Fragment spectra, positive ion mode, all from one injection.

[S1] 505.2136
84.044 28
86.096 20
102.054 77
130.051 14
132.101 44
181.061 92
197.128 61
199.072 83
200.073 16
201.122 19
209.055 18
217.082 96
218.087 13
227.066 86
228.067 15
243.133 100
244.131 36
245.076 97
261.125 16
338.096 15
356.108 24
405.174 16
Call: Likely formula C20H32N4O11 ([M+H]+, ion C20H33N4O11+). Estimated probability 0.99. Observed at 2.0 min.
Annotated peaks: 356.108 C14H18N3O8+ | 245.076 C9H13N2O6+ | 227.066 C9H11N2O5+ | 217.082 C8H13N2O5+ | 209.055 C9H9N2O4+ | 201.122 C9H17N2O3+ | 199.072 C8H11N2O4+ | 197.128 C10H17N2O2+ | 181.061 C8H9N2O3+ | 132.101 C6H14NO2+ | 130.051 C5H8NO3+ | 102.054 C4H8NO2+ | 86.096 C5H12N+ | 84.044 C4H6NO+

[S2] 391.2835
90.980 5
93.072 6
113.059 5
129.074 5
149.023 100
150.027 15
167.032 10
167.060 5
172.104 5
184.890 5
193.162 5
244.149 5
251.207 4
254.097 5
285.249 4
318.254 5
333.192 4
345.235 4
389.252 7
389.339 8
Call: Likely formula C24H38O4 ([M+H]+, ion C24H39O4+). Class: Benzene and substituted derivatives. Estimated probability 0.92. Observed at 9.5 min.
Annotated peaks: 149.023 C8H5O3+ | 113.059 C6H9O2+ | 93.072 C7H9+

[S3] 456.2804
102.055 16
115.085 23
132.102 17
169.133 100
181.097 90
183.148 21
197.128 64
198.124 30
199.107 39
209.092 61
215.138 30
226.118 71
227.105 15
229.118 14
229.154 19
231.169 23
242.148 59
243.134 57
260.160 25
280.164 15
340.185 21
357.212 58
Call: Likely formula C21H37N5O6 ([M+H]+, ion C21H38N5O6+). Estimated probability 0.97. Observed at 3.2 min.
Annotated peaks: 357.212 C16H29N4O5+ (C5H9NO lost) | 340.185 C16H26N3O5+ | 260.160 C11H22N3O4+ | 243.134 C11H19N2O4+ | 231.169 C11H23N2O3+ | 229.154 C11H21N2O3+ | 229.118 C10H17N2O4+ | 226.118 C10H16N3O3+ | 215.138 C10H19N2O3+ | 209.092 C10H13N2O3+ | 199.107 C9H15N2O3+ | 198.124 C9H16N3O2+ | 197.128 C10H17N2O2+ | 181.097 C9H13N2O2+ | 169.133 C9H17N2O+ | 132.102 C6H14NO2+ | 102.055 C4H8NO2+

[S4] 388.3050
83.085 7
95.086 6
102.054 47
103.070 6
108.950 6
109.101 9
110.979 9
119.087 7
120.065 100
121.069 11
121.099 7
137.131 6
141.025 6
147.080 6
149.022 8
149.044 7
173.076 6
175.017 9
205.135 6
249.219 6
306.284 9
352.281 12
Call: Likely formula C21H41NO5 ([M+H]+, ion C21H42NO5+). Class: Carboxylic acids and derivatives. Estimated probability 0.73. Observed at 5.9 min.
Annotated peaks: 352.281 C21H38NO3+ (2 H2O lost) | 149.044 C5H9O5+ | 147.080 C10H11O+ | 137.131 C10H17+ | 120.065 C4H10NO3+ | 119.087 C9H11+ | 109.101 C8H13+ | 102.054 C4H8NO2+ | 95.086 C7H11+ | 83.085 C6H11+

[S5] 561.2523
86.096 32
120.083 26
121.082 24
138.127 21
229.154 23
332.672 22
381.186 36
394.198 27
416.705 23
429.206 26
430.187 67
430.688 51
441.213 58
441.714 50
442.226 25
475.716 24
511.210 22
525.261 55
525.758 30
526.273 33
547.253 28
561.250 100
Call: Formula only (level 4): C33H34F2N2O4, [M+H]+. Observed at 4.8 min.
Annotated peaks: 561.250 C33H35F2N2O4+ precursor | 229.154 C11H21N2O3+ | 138.127 C9H16N+ | 121.082 C6H11F2+ | 120.083 C5H11FNO+ | 86.096 C5H12N+

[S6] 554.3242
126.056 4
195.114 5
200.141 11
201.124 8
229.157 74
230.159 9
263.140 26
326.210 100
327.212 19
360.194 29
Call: Likely formula C26H43N5O8 ([M+H]+, ion C26H44N5O8+). Class: Polypeptides. Estimated probability 0.90. Observed at 3.6 min.
Possible structures for C26H43N5O8 [M+H]+ (probability): 0.08 CCC(C)C(NC(=O)C1CCCN1C(=O)C1CCCN1C(=O)C(NC(=O)C(N)CC(=O)O)C(C)CC)C(=O)O (in silico) | 0.03 CCC(C)C(NC(=O)C(N)CC(=O)O)C(=O)N1CCCC1C(=O)N1CCCC1C(=O)NC(CC(C)C)C(=O)O (in silico) | 0.89 something else
Annotated peaks: 201.124 C9H17N2O3+ | 200.141 C9H18N3O2+ | 195.114 C10H15N2O2+ | 126.056 C6H8NO2+

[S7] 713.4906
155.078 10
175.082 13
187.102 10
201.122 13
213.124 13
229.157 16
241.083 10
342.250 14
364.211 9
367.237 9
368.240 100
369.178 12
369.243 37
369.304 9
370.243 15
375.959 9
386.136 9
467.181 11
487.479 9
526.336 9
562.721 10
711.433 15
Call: Likely formula C18H35NO5 ([2M+Na]+, ion C36H70N2NaO10+). Class: Carboxylic acids and derivatives. This ion alone may not settle the call. Estimated probability 0.93. Observed at 5.2 min.
Annotated peaks: 526.336 C26H49NNaO8+ | 487.479 C29H63N2O3+ | 370.243 C16H36NO8+ | 175.082 C8H12N2NaO+ | 155.078 C5H12N2NaO2+

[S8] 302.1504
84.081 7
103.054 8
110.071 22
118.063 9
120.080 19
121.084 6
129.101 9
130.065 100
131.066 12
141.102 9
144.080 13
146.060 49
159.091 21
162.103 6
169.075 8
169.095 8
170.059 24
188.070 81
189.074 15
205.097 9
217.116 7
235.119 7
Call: Likely formula C16H19N3O3 ([M+H]+, ion C16H20N3O3+). Class: Carboxylic acids and derivatives. Estimated probability 0.71. Observed at 2.8 min.
Possible structures for C16H19N3O3 [M+H]+ (probability): 0.37 prolyltryptophan, O=C(O)C(Cc1c[nH]c2ccccc12)NC(=O)C1CCCN1 | 0.63 something else
Annotated peaks: 205.097 C11H13N2O2+ (C5H7NO lost) | 188.070 C11H10NO2+ | 170.059 C11H8NO+ | 169.075 C11H9N2+ | 162.103 C9H12N3+ | 159.091 C10H11N2+ | 146.060 C9H8NO+ | 144.080 C10H10N+ | 141.102 C7H13N2O+ | 130.065 C9H8N+ | 129.101 C6H13N2O+ | 120.080 C8H10N+ | 110.071 C5H8N3+ | 103.054 C8H7+ | 84.081 C5H10N+

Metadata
Source given for the study: environmental samples
Mass spectrometer: maXis
Study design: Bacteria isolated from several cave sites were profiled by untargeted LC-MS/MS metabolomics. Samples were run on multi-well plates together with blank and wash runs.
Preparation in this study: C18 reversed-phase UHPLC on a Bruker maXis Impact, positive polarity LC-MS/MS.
Setting: cave
Material: bacterial isolate
Study: Cave Bacteria Metabolic Profiling
